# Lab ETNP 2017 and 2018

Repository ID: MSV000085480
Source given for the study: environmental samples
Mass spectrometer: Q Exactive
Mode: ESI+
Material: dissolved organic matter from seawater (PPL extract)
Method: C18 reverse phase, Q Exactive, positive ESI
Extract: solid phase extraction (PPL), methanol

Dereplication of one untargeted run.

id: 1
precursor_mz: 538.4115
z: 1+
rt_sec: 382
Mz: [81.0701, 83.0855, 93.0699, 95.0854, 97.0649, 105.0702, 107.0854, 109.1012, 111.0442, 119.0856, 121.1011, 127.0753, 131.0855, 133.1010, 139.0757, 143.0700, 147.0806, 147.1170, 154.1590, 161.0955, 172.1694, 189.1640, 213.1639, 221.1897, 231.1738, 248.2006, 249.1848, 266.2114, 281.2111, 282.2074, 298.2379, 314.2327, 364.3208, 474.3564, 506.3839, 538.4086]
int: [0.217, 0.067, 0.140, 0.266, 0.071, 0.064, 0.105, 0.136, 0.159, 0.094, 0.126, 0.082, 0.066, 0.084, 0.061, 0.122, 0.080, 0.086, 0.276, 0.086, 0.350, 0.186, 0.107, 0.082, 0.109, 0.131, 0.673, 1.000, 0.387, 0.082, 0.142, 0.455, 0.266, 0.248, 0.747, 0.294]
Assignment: Ion formula C31H56NO6+; adduct and structure open.
Assigned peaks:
- 81.0701: C6H9+
- 83.0855: C6H11+
- 93.0699: C7H9+
- 95.0854: C7H11+
- 97.0649: C6H9O+
- 105.0702: C8H9+
- 107.0854: C8H11+
- 109.1012: C8H13+
- 111.0442: C6H7O2+
- 119.0856: C9H11+
- 121.1011: C9H13+
- 127.0753: C7H11O2+
- 131.0855: C10H11+
- 133.1010: C10H13+
- 139.0757: C8H11O2+
- 143.0700: C7H11O3+
- 147.0806: C10H11O+
- 147.1170: C11H15+
- 154.1590: C10H20N+
- 161.0955: C11H13O+
- 172.1694: C10H22NO+
- 189.1640: C14H21+
- 213.1639: C16H21+
- 221.1897: C15H25O+
- 231.1738: C16H23O+
- 248.2006: C16H26NO+
- 249.1848: C16H25O2+
- 266.2114: C16H28NO2+
- 281.2111: C17H29O3+
- 282.2074: C16H28NO3+
- 298.2379: C17H32NO3+
- 314.2327: C17H32NO4+
- 364.3208: C23H42NO2+
- 474.3564: C29H48NO4+
- 506.3839: C30H52NO5+
- 538.4086: precursor

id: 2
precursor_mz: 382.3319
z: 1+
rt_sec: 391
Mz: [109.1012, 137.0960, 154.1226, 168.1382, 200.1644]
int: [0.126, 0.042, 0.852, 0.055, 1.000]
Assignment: C23H44NO3+; most likely C23H43NO3 as [M+H]+. No structure assigned.
Assigned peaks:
- 109.1012: C8H13+
- 137.0960: C9H13O+
- 154.1226: C9H16NO+
- 168.1382: C10H18NO+
- 200.1644: C11H22NO2+

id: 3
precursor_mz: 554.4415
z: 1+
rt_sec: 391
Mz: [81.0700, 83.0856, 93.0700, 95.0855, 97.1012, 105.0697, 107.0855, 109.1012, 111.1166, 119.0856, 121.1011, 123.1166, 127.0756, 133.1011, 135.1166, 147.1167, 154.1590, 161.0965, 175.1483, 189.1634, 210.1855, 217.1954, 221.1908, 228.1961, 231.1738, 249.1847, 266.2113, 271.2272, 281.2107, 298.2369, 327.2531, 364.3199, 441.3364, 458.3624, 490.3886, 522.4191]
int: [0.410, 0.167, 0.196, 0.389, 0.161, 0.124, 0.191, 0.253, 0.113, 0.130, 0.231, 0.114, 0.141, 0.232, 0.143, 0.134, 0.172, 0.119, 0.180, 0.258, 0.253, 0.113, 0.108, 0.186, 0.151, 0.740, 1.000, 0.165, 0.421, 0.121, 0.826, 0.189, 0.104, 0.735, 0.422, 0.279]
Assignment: Tentative composition C32H60NO6+.
Assigned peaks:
- 81.0700: C6H9+
- 83.0856: C6H11+
- 93.0700: C7H9+
- 95.0855: C7H11+
- 97.1012: C7H13+
- 105.0697: C8H9+
- 107.0855: C8H11+
- 109.1012: C8H13+
- 111.1166: C8H15+
- 119.0856: C9H11+
- 121.1011: C9H13+
- 123.1166: C9H15+
- 127.0756: C7H11O2+
- 133.1011: C10H13+
- 135.1166: C10H15+
- 147.1167: C11H15+
- 154.1590: C10H20N+
- 161.0965: C11H13O+
- 175.1483: C13H19+
- 189.1634: C14H21+
- 210.1855: C13H24NO+
- 217.1954: C16H25+
- 221.1908: C15H25O+
- 228.1961: C13H26NO2+
- 231.1738: C16H23O+
- 249.1847: C16H25O2+
- 266.2113: C16H28NO2+
- 271.2272: C16H31O3+
- 281.2107: C17H29O3+
- 298.2369: C17H32NO3+
- 327.2531: C19H35O4+
- 364.3199: C23H42NO2+
- 441.3364: C29H45O3+
- 458.3624: C29H48NO3+
- 490.3886: C30H52NO4+

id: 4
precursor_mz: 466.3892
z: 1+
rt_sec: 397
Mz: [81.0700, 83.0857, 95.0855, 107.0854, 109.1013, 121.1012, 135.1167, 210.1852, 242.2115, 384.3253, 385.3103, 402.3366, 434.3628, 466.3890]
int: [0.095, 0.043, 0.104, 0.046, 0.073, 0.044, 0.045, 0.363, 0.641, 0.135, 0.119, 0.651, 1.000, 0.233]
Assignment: Ion formula C28H52NO4+; adduct and structure open.
Assigned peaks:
- 81.0700: C6H9+
- 83.0857: C6H11+
- 95.0855: C7H11+
- 107.0854: C8H11+
- 109.1013: C8H13+
- 121.1012: C9H13+
- 135.1167: C10H15+
- 210.1852: C13H24NO+
- 242.2115: C14H28NO2+
- 384.3253: C26H42NO+
- 385.3103: C26H41O2+
- 402.3366: C26H44NO2+
- 434.3628: C27H48NO3+
- 466.3890: precursor

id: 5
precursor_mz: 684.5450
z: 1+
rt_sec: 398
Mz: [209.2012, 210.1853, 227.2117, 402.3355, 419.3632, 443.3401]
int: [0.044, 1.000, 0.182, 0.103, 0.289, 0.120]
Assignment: Not annotated.

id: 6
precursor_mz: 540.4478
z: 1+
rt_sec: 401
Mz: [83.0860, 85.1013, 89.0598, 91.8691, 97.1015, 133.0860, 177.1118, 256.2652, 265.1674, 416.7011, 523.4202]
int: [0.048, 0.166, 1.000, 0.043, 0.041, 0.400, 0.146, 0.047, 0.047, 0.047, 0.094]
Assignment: C28H62NO8+; most likely C28H58O8 as [M+NH4]+. No structure assigned. Likely class: Organooxygen compounds.
Assigned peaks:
- 83.0860: C6H11+
- 85.1013: C6H13+
- 97.1015: C7H13+
- 523.4202: C28H59O8+
Structure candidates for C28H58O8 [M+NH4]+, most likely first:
- 0.52 CCCCCCCCCCCCCCOCCOCCOCCOCCOCCOCCOCCO
- 0.48 something else
